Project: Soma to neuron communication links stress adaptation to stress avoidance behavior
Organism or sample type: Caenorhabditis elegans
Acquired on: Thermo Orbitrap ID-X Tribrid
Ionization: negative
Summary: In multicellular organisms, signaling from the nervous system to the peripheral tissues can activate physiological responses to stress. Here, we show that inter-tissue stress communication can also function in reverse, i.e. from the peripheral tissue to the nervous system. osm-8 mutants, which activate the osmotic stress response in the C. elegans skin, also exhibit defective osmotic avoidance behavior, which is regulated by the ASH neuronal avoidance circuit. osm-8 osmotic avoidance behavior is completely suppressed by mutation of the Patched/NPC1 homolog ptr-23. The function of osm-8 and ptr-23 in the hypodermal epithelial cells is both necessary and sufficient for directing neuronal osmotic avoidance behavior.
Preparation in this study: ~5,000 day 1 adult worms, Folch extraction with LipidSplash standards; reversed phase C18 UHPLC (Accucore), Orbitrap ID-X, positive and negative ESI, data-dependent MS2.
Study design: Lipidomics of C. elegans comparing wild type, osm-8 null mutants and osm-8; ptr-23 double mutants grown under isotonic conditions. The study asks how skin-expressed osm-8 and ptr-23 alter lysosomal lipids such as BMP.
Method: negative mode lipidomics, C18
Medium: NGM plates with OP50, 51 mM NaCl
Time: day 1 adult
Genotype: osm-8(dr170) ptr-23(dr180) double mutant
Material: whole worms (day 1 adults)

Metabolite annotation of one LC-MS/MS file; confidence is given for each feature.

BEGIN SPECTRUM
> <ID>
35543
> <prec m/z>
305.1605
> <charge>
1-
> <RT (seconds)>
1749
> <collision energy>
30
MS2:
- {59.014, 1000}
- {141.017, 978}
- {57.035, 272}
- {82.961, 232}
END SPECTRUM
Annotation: Ion formula C14H25O7-; adduct and structure open. This ion alone may not settle the call. Estimated probability 0.97.
Fragment ions: 59.014 C2H3O2- | 57.035 C3H5O-

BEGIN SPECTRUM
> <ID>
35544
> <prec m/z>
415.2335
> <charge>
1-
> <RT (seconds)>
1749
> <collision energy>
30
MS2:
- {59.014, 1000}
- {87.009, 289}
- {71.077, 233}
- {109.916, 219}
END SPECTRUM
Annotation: Ion formula C21H35O8-; adduct and structure open. Estimated probability 0.91.
Fragment ions: 87.009 C3H3O3- | 59.014 C2H3O2-

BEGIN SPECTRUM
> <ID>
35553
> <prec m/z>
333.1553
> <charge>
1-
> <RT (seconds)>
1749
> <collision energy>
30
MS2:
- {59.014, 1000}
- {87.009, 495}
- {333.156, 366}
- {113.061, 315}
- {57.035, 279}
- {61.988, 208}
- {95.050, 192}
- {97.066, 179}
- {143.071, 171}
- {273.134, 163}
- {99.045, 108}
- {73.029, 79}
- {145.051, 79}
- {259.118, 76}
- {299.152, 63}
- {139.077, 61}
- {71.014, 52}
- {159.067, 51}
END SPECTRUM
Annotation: Ion formula C15H25O8-; adduct and structure open. Estimated probability 0.93.
Fragment ions: 333.156 precursor | 273.134 C13H21O6- (loss of C2H4O2) | 259.118 C12H19O6- (loss of C3H6O2) | 159.067 C7H11O4- | 145.051 C6H9O4- | 143.071 C7H11O3- | 139.077 C8H11O2- | 113.061 C6H9O2- | 99.045 C5H7O2- | 97.066 C6H9O- | 95.050 C6H7O- | 87.009 C3H3O3- | 73.029 C3H5O2- | 71.014 C3H3O2- | 59.014 C2H3O2- | 57.035 C3H5O-

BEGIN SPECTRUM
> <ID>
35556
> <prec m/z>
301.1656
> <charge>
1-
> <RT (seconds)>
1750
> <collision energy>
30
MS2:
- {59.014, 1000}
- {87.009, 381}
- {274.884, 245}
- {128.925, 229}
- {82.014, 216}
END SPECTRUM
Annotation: Ion formula C15H25O6-; adduct and structure open. Estimated probability 0.93.
Fragment ions: 87.009 C3H3O3- | 59.014 C2H3O2-

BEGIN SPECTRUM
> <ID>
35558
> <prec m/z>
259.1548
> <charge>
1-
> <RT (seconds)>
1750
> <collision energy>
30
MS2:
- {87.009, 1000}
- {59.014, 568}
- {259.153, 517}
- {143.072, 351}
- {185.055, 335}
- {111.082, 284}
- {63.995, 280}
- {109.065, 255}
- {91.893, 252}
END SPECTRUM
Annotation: Ion formula C13H23O5-; adduct and structure open. Estimated probability 0.99.
Fragment ions: 259.153 precursor | 143.072 C7H11O3- | 111.082 C7H11O- | 109.065 C7H9O- | 87.009 C3H3O3- | 63.995 C4O-• | 59.014 C2H3O2-
